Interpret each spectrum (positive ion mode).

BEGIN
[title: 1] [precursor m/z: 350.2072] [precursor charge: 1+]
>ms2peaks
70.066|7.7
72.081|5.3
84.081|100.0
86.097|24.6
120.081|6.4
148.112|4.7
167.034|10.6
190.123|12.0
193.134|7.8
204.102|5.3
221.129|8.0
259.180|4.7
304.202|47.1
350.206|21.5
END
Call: Assigned ions: 304.202 C17H26N3O2+, 84.081 C5H10N+. The ion is C18H28N3O4+. Confidence 0.98. Elutes at 193 s.

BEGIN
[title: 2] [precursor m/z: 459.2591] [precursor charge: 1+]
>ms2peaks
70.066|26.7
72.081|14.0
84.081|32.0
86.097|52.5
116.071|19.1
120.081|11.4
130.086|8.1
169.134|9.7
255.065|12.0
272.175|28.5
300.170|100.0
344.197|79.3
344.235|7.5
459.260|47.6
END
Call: The ion is C24H35N4O5+. This ion alone may not settle the call. Confidence 0.92. Elutes at 190 s.

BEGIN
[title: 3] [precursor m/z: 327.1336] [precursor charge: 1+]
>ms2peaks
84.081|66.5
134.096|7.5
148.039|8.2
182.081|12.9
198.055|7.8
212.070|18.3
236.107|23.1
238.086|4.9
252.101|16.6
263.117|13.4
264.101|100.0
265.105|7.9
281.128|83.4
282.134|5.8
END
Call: Assigned ions: 281.128 C17H17N2O2+, 264.101 C17H14NO2+, 236.107 C16H14NO+, 84.081 C5H10N+. Ion C18H19N2O4+, likely [M+H]+ of C18H18N2O4; structure open. Confidence 0.83. Elutes at 188 s.
Chance of each structure for C18H18N2O4 [M+H]+: 0.18 NC(CCCCN1C(=O)c2cccc3cccc(c23)C1=O)C(=O)O (in silico) | 0.82 none of these

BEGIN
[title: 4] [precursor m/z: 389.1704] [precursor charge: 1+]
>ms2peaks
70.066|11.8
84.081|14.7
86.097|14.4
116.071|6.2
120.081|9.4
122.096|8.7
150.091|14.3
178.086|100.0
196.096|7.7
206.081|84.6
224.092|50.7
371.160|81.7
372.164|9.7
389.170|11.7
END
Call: Assigned ions: 371.160 C20H23N2O5+, 224.092 C11H14NO4+, 206.081 C11H12NO3+, 178.086 C10H12NO2+, 86.097 C5H12N+, 84.081 C5H10N+. The ion is C20H25N2O6+. Confidence 0.91. Elutes at 188 s.

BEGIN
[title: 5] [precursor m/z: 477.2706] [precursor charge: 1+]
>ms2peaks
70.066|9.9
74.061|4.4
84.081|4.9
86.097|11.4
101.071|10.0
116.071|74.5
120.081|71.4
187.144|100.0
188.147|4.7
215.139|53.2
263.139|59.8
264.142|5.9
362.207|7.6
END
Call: Main product ions: 263.139 C14H19N2O3+, 187.144 C9H19N2O2+, 120.081 C8H10N+, 116.071 C5H10NO2+. Ion C24H37N4O6+, likely [M+H]+ of C24H36N4O6; structure open. Confidence 0.99. Elutes at 186 s.
Chance of each structure for C24H36N4O6 [M+H]+: 0.19 CCC(C)C(NC(=O)C(N)C(C)O)C(=O)NC(Cc1ccccc1)C(=O)N1CCCC1C(=O)O (in silico) | 0.03 CC(C)CC(NC(=O)C(N)C(C)O)C(=O)NC(Cc1ccccc1)C(=O)N1CCCC1C(=O)O (in silico) | 0.78 none of these

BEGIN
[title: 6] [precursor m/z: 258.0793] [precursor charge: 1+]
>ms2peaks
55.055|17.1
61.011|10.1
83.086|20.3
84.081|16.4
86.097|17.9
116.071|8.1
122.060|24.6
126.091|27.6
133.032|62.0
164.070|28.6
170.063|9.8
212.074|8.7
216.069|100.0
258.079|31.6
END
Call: Peaks explained: 216.069 C9H14NO3S+, 133.032 C5H9O2S+. Formula only (level 4): C11H15NO4S, [M+H]+. Elutes at 186 s.

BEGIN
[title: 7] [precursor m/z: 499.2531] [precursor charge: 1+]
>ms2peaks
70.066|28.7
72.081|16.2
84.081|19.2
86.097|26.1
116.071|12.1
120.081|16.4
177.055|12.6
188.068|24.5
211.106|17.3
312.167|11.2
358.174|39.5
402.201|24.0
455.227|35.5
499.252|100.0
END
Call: Ion C24H36N4NaO6+, likely [M+Na]+ of C24H36N4O6; structure open. Confidence 0.93. Elutes at 186 s.
Chance of each structure for C24H36N4O6 [M+Na]+: 0.10 CCC(C)C(N)C(=O)NC(C(=O)NC(Cc1ccccc1)C(=O)N1CCCC1C(=O)O)C(C)O (in silico) | 0.04 CCC(C)C(NC(=O)C(N)C(C)O)C(=O)NC(Cc1ccccc1)C(=O)N1CCCC1C(=O)O (in silico) | 0.86 none of these

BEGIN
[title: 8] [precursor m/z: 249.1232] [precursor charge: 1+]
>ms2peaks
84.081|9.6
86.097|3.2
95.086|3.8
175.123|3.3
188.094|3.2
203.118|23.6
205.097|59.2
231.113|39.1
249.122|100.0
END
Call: No annotation. Elutes at 193 s.

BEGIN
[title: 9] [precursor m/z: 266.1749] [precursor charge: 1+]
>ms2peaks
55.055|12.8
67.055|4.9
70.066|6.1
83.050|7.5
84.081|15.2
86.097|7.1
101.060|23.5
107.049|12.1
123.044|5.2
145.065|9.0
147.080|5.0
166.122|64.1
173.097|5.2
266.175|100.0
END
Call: Fragment formulas: 166.122 C10H16NO+, 101.060 C5H9O2+, 84.081 C5H10N+, 55.055 C4H7+. The ion is C15H24NO3+. Confidence 0.98. Elutes at 192 s.

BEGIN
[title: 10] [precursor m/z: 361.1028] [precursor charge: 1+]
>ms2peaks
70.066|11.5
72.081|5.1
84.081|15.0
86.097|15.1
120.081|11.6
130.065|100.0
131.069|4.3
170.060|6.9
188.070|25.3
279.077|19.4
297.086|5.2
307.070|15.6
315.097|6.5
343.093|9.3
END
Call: Fragments: 279.077 C16H11N2O3+, 188.070 C11H10NO2+, 130.065 C9H8N+, 84.081 C5H10N+. C17H17N2O7+ fits the precursor and fragments; [M+H]+ of C17H16N2O7. Structure not assigned. Elutes at 190 s.

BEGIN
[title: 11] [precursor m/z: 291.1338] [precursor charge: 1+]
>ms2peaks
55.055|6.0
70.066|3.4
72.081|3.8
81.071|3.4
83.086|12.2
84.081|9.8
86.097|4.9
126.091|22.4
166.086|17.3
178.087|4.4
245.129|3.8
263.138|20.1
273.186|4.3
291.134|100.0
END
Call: Main product ions: 263.138 C14H19N2O3+, 166.086 C9H12NO2+, 126.091 C7H12NO+, 84.081 C5H10N+, 83.086 C6H11+, 55.055 C4H7+. Ion formula probably C15H19N2O4+. Confidence 0.82. Elutes at 196 s.

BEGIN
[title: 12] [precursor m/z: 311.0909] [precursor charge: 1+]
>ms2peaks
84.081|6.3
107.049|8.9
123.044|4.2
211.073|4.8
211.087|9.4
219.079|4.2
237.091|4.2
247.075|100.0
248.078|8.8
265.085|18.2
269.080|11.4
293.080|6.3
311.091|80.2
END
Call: Peaks explained: 269.080 C16H13O4+, 265.085 C17H13O3+, 247.075 C17H11O2+, 107.049 C7H7O+. The ion is C18H15O5+. Confidence 0.93. Elutes at 189 s.

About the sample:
Source: Rattus norvegicus
MS platform: Q Exactive
Study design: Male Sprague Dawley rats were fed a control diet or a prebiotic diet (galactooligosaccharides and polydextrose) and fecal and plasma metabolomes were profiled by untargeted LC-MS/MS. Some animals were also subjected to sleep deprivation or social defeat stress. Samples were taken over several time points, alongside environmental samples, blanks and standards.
Sample metadata: treatment: control diet; time: time point 1; method: C18 reverse phase, positive mode, Q Exactive; extract: methanol-water methanol-water (1:1); material: feces; latitude and longitude as deposited: 42.06 N, 87.67 W; strain: Sprague Dawley
Data set: ONR Primary - Stool and Plasma
Keywords: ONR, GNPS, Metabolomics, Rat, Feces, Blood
